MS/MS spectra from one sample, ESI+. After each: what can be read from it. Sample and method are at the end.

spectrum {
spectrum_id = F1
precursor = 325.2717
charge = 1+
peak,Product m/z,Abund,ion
1,55.0548,231,C4H7+
2,57.0340,305,C3H5O+
3,57.0704,241,C4H9+
4,67.0546,288,C5H7+
5,69.0702,626,C5H9+
6,71.0858,166,C5H11+
7,79.0544,95,C6H7+
8,81.0700,486,C6H9+
9,83.0857,637,C6H11+
10,85.1015,100,C6H13+
11,93.0698,165,C7H9+
12,95.0855,584,C7H11+
13,97.0648,95,C6H9O+
14,97.1012,427,C7H13+
15,107.0851,126,C8H11+
16,109.1009,266,C8H13+
17,111.0801,106,C7H11O+
18,111.1167,186,C8H15+
19,121.1008,403,C9H13+
20,123.1163,117,C9H15+
21,125.0955,72,C8H13O+
22,135.1162,325,C10H15+
23,139.1109,78,C9H15O+
24,149.1318,160,C11H17+
25,163.1476,94,C12H19+
26,233.2250,90,C17H29+ (C3H8O3 lost)
27,251.2354,83,C17H31O+ (C3H6O2 lost)
28,325.2718,999,precursor
}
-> C20H37O3+; most likely C20H38O4 as [M+H-H2O]+. No structure assigned. RT 18.7 min.

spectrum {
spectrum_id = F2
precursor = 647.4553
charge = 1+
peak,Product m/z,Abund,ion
1,57.0706,62,C4H9+
2,67.8913,91,
3,282.1201,45,C13H18N2O5+•
4,348.8326,53,
5,400.0282,55,
6,407.2515,107,
7,451.8309,47,
8,560.4296,347,
9,629.4431,92,
10,647.4577,999,precursor
}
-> C35H64N2NaO7+; most likely C35H64N2O7 as [M+Na]+. No structure assigned. Likely class: Carboxylic acids and derivatives. Another ion of the same compound would help confirm this. RT 18.7 min.

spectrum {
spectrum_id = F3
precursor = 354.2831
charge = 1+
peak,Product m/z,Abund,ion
1,59.0496,387,C3H7O+
2,67.8965,48,
3,87.0441,104,C4H7O2+
4,103.0753,999,C5H11O2+
5,117.0910,102,C6H13O2+
6,308.8988,80,
}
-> C17H40NO6+; most likely C17H36O6 as [M+NH4]+. No structure assigned. RT 18.6 min.
Possible structures for C17H36O6 [M+NH4]+ (probability): CCCCOCCOCCOCOCCOCCOCCCC, p=24%; not listed, p=76%

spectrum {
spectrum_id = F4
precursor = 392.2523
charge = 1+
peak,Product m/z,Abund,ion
1,57.0704,419,C4H9+
2,207.1115,126,C11H15N2O2+
3,224.1383,57,C11H18N3O2+
4,308.1952,999,C16H26N3O3+ (C5H8O lost)
5,374.2420,490,C21H32N3O3+ (H2O lost)
6,392.2515,59,precursor
}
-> Best ion formula, uncertain: C21H34N3O4+. RT 18.9 min.

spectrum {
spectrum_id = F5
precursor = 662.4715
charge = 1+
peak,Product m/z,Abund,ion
1,57.0703,55,C4H9+
2,58.0656,410,C3H8N+
3,67.0547,311,C5H7+
4,69.0702,243,C5H9+
5,71.0858,80,C5H11+
6,81.0701,331,C6H9+
7,83.0858,281,C6H11+
8,85.1016,70,C6H13+
9,95.0856,382,C7H11+
10,97.1013,212,C7H13+
11,109.1010,634,C8H13+
12,111.1165,171,C8H15+
13,121.1008,79,C9H13+
14,123.1165,174,C9H15+
15,135.1162,169,C10H15+
16,137.1321,64,C10H17+
17,149.1323,54,C11H17+
18,155.1060,212,C9H15O2+
19,173.1165,153,C9H17O3+
20,184.0725,291,C5H15NO4P+
21,223.2050,56,C15H27O+
22,507.4026,999,C31H55O5+
23,521.4564,898,C33H61O4+
24,617.7147,49,
}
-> Composition C35H69NO8P+; not identified further. RT 18.6 min.

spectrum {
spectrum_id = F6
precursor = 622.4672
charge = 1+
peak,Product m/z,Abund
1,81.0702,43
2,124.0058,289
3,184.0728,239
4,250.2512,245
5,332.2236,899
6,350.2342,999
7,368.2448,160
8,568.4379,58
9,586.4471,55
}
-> Not annotated. RT 18.6 min.

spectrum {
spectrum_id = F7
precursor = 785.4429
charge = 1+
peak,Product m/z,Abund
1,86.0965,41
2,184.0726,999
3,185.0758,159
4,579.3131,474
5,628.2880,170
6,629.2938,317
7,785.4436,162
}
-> No confident match or formula. RT 18.8 min.

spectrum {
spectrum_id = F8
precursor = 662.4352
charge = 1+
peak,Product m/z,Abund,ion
1,57.0704,63,C4H9+
2,58.0656,312,C3H8N+
3,67.0547,294,C5H7+
4,69.0702,190,C5H9+
5,81.0702,265,C6H9+
6,83.0857,205,C6H11+
7,85.1014,49,C6H13+
8,95.0856,351,C7H11+
9,97.1011,220,C7H13+
10,109.1009,716,C8H13+
11,111.1167,177,C8H15+
12,121.1006,162,C9H13+
13,123.1164,122,C9H15+
14,135.1160,65,C10H15+
15,137.1317,104,C10H17+
16,155.1061,166,C9H15O2+
17,173.1165,174,C9H17O3+
18,184.0729,244,C5H15NO4P+
19,223.2039,41,
20,279.2668,42,C19H35O+
21,507.4024,999,C31H55O5+
22,521.4575,723,C33H61O4+
}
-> C34H65NO9P+; most likely C34H64NO9P as [M+H]+. No structure assigned. RT 18.8 min.

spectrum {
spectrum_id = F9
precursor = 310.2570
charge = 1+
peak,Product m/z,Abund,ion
1,57.0704,50,C4H9+
2,59.0497,507,C3H7O+
3,87.0443,107,C4H7O2+
4,101.0596,42,C5H9O2+
5,101.0959,56,C6H13O+
6,103.0752,999,C5H11O2+
7,131.1064,174,C7H15O2+
}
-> C15H36NO5+; most likely C15H32O5 as [M+NH4]+. No structure assigned. RT 18.6 min.
Possible structures for C15H32O5 [M+NH4]+ (probability): CCCCOCCOCCOCOCCOCCCC (in silico), p=19%; not listed, p=81%

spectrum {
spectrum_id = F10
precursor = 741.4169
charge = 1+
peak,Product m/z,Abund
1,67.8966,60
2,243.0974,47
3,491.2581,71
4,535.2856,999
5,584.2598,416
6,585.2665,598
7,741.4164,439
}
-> Unassigned. RT 18.9 min.

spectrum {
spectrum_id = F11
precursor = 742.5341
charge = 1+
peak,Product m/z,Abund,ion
1,55.0547,60,C4H7+
2,57.0703,60,C4H9+
3,67.0546,150,C5H7+
4,67.8961,58,
5,69.0702,211,C5H9+
6,71.0860,54,C5H11+
7,81.0702,393,C6H9+
8,83.0856,200,C6H11+
9,91.0544,51,C7H7+
10,93.0703,53,C7H9+
11,95.0856,463,C7H11+
12,97.0646,56,C6H9O+
13,97.1011,226,C7H13+
14,107.0850,150,C8H11+
15,109.1012,289,C8H13+
16,111.1168,78,C8H15+
17,121.1007,168,C9H13+
18,123.1166,123,C9H15+
19,133.1015,52,C10H13+
20,135.1164,77,C10H15+
21,137.1321,58,C10H17+
22,149.1314,60,C11H17+
23,161.1325,61,C12H17+
24,184.0725,565,C5H15NO4P+
25,245.2255,59,C18H29+
26,265.2515,156,C18H33O+
27,339.2878,999,C21H39O3+
28,601.5159,634,C39H69O4+
}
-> Composition C41H77NO8P+; not identified further. RT 18.6 min.

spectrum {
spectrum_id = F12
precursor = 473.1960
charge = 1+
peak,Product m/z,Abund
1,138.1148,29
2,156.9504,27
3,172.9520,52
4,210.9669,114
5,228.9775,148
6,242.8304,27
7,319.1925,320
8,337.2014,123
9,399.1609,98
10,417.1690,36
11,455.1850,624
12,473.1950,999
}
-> No confident match or formula. RT 18.7 min.

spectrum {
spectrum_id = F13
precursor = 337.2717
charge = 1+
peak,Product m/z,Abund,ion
1,55.0548,178,C4H7+
2,57.0340,228,C3H5O+
3,57.0705,103,C4H9+
4,67.0546,452,C5H7+
5,69.0702,454,C5H9+
6,79.0544,149,C6H7+
7,81.0700,870,C6H9+
8,83.0857,353,C6H11+
9,91.0544,118,C7H7+
10,93.0701,216,C7H9+
11,95.0856,999,C7H11+
12,97.0648,382,C6H9O+
13,97.1011,273,C7H13+
14,105.0698,91,C8H9+
15,107.0853,224,C8H11+
16,109.1010,554,C8H13+
17,119.0852,219,C9H11+
18,121.1010,236,C9H13+
19,123.1164,280,C9H15+
20,129.0541,530,C6H9O3+
21,133.1007,234,C10H13+
22,135.1165,150,C10H15+
23,147.1161,165,C11H15+
24,161.1315,268,C12H17+
25,163.1466,115,
26,175.1479,97,C13H19+
27,245.2253,198,C18H29+ (C3H8O3 lost)
28,337.2720,501,precursor
}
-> Composition C21H37O3+; not identified further. Possibly formed in the source. RT 19.0 min.

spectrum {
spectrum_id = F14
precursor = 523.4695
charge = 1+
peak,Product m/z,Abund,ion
1,55.0549,79,C4H7+
2,57.0704,945,C4H9+
3,67.0548,356,C5H7+
4,69.0702,497,C5H9+
5,71.0859,616,C5H11+
6,81.0700,708,C6H9+
7,83.0858,580,C6H11+
8,85.1013,394,C6H13+
9,95.0856,999,C7H11+
10,97.1011,589,C7H13+
11,99.0806,40,C6H11O+
12,109.1010,800,C8H13+
13,110.9566,43,
14,111.1165,295,C8H15+
15,123.1166,605,C9H15+
16,125.1323,67,C9H17+
17,137.1323,201,C10H17+
18,165.1633,54,C12H21+
19,523.4703,567,precursor
}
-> Composition C33H63O4+; not identified further. RT 18.5 min.

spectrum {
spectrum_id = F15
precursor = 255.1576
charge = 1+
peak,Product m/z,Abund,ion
1,55.0182,56,C3H3O+
2,57.0339,232,C3H5O+
3,67.0546,516,C5H7+
4,67.8913,73,
5,69.0701,80,C5H9+
6,71.0494,54,C4H7O+
7,79.0545,816,C6H7+
8,81.0700,262,C6H9+
9,83.0492,94,C5H7O+
10,85.0649,333,C5H9O+
11,91.0544,208,C7H7+
12,93.0700,408,C7H9+
13,97.0648,888,C6H9O+
14,98.9841,665,
15,99.0803,63,C6H11O+
16,107.0856,314,C8H11+
17,117.0697,80,C9H9+
18,119.0851,326,C9H11+
19,121.1005,388,C9H13+
20,129.0541,205,C6H9O3+
21,133.1006,54,C10H13+
22,135.1163,999,C10H15+
23,137.0959,62,C9H13O+
24,145.1006,697,C11H13+
25,163.1108,500,C11H15O+ (C3H8O3 lost)
26,181.1215,71,C11H17O2+ (C3H6O2 lost)
27,237.1845,200,
28,255.1561,431,precursor
}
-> Composition C14H23O4+; not identified further. RT 18.7 min.

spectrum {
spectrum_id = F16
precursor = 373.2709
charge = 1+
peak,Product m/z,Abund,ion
1,121.1005,47,C9H13+
2,145.1008,49,C11H13+
3,195.1371,55,C12H19O2+
4,199.1482,42,C15H19+
5,229.1592,83,C16H21O+
6,241.1936,44,C18H25+
7,261.1828,62,
8,267.2090,45,C20H27+
9,285.2198,40,C20H29O+ (C4H8O2 lost)
10,319.2412,173,C24H31+ (3 H2O lost)
11,337.2506,581,C24H33O+ (2 H2O lost)
12,355.2613,999,C24H35O2+ (H2O lost)
13,373.2666,64,
}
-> Composition C24H37O3+; not identified further. Likely class: Steroids and steroid derivatives. RT 18.7 min.

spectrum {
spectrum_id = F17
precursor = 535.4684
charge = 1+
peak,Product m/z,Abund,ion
1,55.0548,152,C4H7+
2,57.0704,612,C4H9+
3,67.0545,388,C5H7+
4,69.0703,673,C5H9+
5,71.0859,379,C5H11+
6,79.0546,95,C6H7+
7,81.0700,999,C6H9+
8,83.0857,525,C6H11+
9,85.1013,231,C6H13+
10,93.0700,178,C7H9+
11,95.0856,966,C7H11+
12,97.0648,264,C6H9O+
13,97.1013,452,C7H13+
14,107.0853,202,C8H11+
15,109.1009,691,C8H13+
16,111.1166,197,C8H15+
17,121.1007,431,C9H13+
18,123.1164,348,C9H15+
19,125.1318,62,C9H17+
20,135.1162,325,C10H15+
21,137.1321,219,C10H17+
22,149.1320,74,C11H17+
23,151.1472,87,C11H19+
24,163.1468,78,C12H19+
25,219.2098,153,C16H27+
26,299.2561,935,
27,353.2669,77,C21H37O4+
28,535.4675,328,precursor
}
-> Best ion formula, uncertain: C34H63O4+. RT 18.7 min.

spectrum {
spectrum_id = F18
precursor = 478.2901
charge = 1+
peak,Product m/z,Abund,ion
1,62.0605,387,C2H8NO+
2,67.0547,85,C5H7+
3,69.0701,42,C5H9+
4,81.0701,161,C6H9+
5,83.0855,65,C6H11+
6,95.0855,211,C7H11+
7,97.0647,73,C6H9O+
8,97.1012,87,C7H13+
9,98.9840,52,H4O4P+
10,107.0854,45,C8H11+
11,109.1009,141,C8H13+
12,121.1010,76,C9H13+
13,123.1164,99,C9H15+
14,129.0541,120,C6H9O3+
15,133.1003,57,C10H13+
16,135.1162,47,C10H15+
17,155.0095,101,C3H8O5P+
18,161.1318,98,C12H17+
19,163.1472,55,C12H19+
20,173.0203,62,C3H10O6P+
21,179.1786,52,C13H23+
22,216.0624,48,C5H15NO6P+
23,245.2253,233,C18H29+
24,263.2349,53,
25,306.2772,225,C20H36NO+
26,337.2719,999,C21H37O3+
}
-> [M+H]+ of LPE 18:2, C23H44NO7P (rule-based lipid annotation). The chain is known only by its carbons and double bonds. RT 19.0 min.

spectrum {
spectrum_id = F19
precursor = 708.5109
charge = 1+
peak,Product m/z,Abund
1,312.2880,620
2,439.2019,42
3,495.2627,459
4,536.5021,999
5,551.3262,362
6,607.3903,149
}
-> Unknown. RT 19.0 min.

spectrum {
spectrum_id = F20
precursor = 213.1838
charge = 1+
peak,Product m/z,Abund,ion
1,55.0548,41,C4H7+
2,57.0340,639,C3H5O+
3,57.0704,555,C4H9+
4,67.0545,51,C5H7+
5,69.0701,59,C5H9+
6,71.0494,127,C4H7O+
7,71.0857,62,C5H11+
8,75.0444,49,C3H7O2+
9,81.0701,201,C6H9+
10,83.0859,66,C6H11+
11,85.0649,999,C5H9O+
12,88.0759,49,
13,95.0854,241,C7H11+
14,97.1012,57,C7H13+
15,103.0753,54,C5H11O2+
16,107.0855,50,C8H11+
17,109.1008,56,C8H13+
18,113.0959,122,C7H13O+
19,121.1009,50,
20,135.1163,68,C10H15+ (C3H10O2 lost)
21,177.1637,65,C13H21+ (2 H2O lost)
22,195.1365,54,
23,195.1739,131,C13H23O+ (H2O lost)
24,213.1841,243,precursor
}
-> C13H25O2+; most likely C13H24O2 as [M+H]+. No structure assigned. RT 18.4 min.
Possible structures for C13H24O2 [M+H]+ (probability): CCCCC(=O)CCCCCCC(C)=O (in silico), p=7%; not listed, p=93%

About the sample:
Species: Erythrobacter aquimaris
Acquired on: Q Exactive Plus
Preparation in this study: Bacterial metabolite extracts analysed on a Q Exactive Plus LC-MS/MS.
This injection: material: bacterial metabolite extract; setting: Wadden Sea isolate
Dataset: microbeMASST submission MPI Bremen
Tags: Bacteria, Metabolite extract
Repository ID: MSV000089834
